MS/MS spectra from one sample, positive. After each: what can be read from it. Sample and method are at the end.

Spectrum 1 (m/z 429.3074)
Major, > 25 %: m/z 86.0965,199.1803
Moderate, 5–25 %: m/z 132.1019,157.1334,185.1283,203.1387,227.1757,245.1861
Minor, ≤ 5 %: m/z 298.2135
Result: Likely formula C21H40N4O5 ([M+H]+, ion C21H41N4O5+). (p = 0.97). It comes off at 197 s.

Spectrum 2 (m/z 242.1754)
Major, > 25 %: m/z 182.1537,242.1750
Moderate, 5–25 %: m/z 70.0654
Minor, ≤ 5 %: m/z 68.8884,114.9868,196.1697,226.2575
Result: Ion formula C13H24NO3+; adduct and structure open. (p = 0.91). It comes off at 205 s.

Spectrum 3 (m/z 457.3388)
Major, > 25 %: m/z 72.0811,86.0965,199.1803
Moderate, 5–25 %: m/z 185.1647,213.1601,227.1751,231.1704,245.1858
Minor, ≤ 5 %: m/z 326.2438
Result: Likely formula C23H44N4O5 ([M+H]+, ion C23H45N4O5+). (p = 0.99). It comes off at 210 s.

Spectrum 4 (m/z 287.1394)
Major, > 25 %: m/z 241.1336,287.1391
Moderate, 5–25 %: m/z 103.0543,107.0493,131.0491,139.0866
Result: Level 3: related to the [M+H]+ ion of 3-phenyl-2-pyrrolylpropanoic acid, O=C(O)C(Cc1ccccc1)n1cccc1, with +C3H5NO (+71.0371 Da). That gives C16H18N2O3 ([M+H]+). The formula is firmer than the structure. It comes off at 219 s.

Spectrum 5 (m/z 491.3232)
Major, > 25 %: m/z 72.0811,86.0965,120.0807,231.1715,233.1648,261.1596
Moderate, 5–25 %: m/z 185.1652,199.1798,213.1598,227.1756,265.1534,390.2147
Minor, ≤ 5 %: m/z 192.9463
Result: Likely formula C26H42N4O5 ([M+H]+, ion C26H43N4O5+). Likely class: Polypeptides. (p = 0.96). It comes off at 220 s.

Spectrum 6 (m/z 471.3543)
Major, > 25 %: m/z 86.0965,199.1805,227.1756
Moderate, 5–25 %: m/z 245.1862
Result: Likely formula C24H46N4O5 ([M+H]+, ion C24H47N4O5+). (p = 0.99). It comes off at 221 s.

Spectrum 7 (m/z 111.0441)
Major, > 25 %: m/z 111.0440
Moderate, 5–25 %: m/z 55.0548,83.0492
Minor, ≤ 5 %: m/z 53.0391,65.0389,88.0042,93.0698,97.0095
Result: Ion formula C6H7O2+; adduct and structure open. (p = 1.00). It comes off at 223 s.

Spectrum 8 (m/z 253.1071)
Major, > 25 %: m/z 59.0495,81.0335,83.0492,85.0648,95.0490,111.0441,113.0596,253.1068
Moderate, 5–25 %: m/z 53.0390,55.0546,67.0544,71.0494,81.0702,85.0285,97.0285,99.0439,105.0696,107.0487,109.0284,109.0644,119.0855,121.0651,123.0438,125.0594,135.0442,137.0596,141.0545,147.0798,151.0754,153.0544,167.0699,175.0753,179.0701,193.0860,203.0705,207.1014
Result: Ion formula C13H17O5+; adduct and structure open. (p = 0.99). It comes off at 227 s.

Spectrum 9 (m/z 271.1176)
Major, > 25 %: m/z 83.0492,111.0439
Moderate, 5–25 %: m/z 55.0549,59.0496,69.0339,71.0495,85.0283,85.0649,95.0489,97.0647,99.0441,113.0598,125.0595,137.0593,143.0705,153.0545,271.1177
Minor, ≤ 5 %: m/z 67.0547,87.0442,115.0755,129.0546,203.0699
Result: Ion formula C13H19O6+; adduct and structure open. (p = 0.99). It comes off at 229 s.

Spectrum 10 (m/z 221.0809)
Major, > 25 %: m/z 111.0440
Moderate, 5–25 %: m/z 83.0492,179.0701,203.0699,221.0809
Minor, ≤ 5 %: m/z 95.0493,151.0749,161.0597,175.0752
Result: Ion formula C12H13O4+; adduct and structure open. (p = 0.99). It comes off at 229 s.

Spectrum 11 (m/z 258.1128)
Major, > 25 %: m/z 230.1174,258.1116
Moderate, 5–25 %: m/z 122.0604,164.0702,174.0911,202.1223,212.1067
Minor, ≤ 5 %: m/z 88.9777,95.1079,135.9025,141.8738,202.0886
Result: Likely formula C15H15NO3 ([M+H]+, ion C15H16NO3+). (p = 0.74). It comes off at 231 s.

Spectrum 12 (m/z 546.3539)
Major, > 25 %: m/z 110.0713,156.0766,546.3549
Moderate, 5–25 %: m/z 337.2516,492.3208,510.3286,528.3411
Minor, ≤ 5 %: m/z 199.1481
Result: Likely formula C30H47N3O6 ([M+H]+, ion C30H48N3O6+). (p = 1.00). It comes off at 240 s.
Chance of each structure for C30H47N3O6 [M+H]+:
  His-CA, CC(CCC(=O)NC(Cc1cnc[nH]1)C(=O)O)C1CCC2C3C(O)CC4CC(O)CCC4(C)C3CC(O)C12C: 0.14
  His-bMCA, CC(CCC(=O)NC(Cc1cnc[nH]1)C(=O)O)C1CCC2C3C(O)C(O)C4CC(O)CCC4(C)C3CCC12C (in silico): 0.08
  not listed: 0.78

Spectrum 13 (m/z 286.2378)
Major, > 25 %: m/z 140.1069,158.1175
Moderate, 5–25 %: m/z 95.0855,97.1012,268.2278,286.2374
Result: Likely formula C16H31NO3 ([M+H]+, ion C16H32NO3+). (p = 0.76). It comes off at 245 s.

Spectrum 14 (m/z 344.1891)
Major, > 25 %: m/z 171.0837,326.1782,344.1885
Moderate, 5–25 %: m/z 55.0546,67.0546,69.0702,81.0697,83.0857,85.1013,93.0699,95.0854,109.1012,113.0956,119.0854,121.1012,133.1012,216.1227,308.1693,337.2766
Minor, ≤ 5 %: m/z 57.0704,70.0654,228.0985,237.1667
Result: Tentative composition C17H30NO4S+. (p = 0.77). It comes off at 246 s.

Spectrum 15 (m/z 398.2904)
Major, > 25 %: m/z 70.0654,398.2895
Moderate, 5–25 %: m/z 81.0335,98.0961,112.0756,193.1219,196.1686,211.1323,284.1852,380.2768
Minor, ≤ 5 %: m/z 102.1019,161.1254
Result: Likely formula C22H39NO5 ([M+H]+, ion C22H40NO5+). (p = 0.76). It comes off at 247 s.

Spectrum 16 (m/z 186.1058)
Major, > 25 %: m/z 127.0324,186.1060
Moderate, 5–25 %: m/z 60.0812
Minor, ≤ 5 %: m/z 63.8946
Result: Ion formula C8H16N3S+; adduct and structure open. May be an in-source fragment. (p = 0.99). It comes off at 251 s.

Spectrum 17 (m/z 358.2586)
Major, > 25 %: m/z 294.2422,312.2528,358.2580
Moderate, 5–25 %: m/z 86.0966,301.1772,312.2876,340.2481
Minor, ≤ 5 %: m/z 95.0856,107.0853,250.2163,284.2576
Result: Likely formula C19H35NO5 ([M+H]+, ion C19H36NO5+). (p = 0.89). It comes off at 255 s.

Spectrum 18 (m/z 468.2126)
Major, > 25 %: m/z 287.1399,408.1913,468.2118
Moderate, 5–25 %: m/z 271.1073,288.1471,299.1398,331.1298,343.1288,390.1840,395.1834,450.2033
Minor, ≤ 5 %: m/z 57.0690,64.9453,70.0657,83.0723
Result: Likely formula C25H29N3O6 ([M+H]+, ion C25H30N3O6+). Likely class: Tetrapyrroles and derivatives. (p = 0.97). It comes off at 268 s.
Chance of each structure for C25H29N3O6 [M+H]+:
  CCC1=C(C)C(=Cc2[nH]c(C=C3NC(=O)C(C)=C3CCC(=O)O)c(CCC(=O)O)c2C)NC1=O (in silico): 0.10
  CCC1=C(C)C(=O)NC1=Cc1[nH]c(C=C2NC(=O)C(C)=C2CCC(=O)O)c(CCC(=O)O)c1C (in silico): 0.03
  not listed: 0.87

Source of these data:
Source given for the study: environmental samples
Mass spectrometer: Q Exactive
Preparation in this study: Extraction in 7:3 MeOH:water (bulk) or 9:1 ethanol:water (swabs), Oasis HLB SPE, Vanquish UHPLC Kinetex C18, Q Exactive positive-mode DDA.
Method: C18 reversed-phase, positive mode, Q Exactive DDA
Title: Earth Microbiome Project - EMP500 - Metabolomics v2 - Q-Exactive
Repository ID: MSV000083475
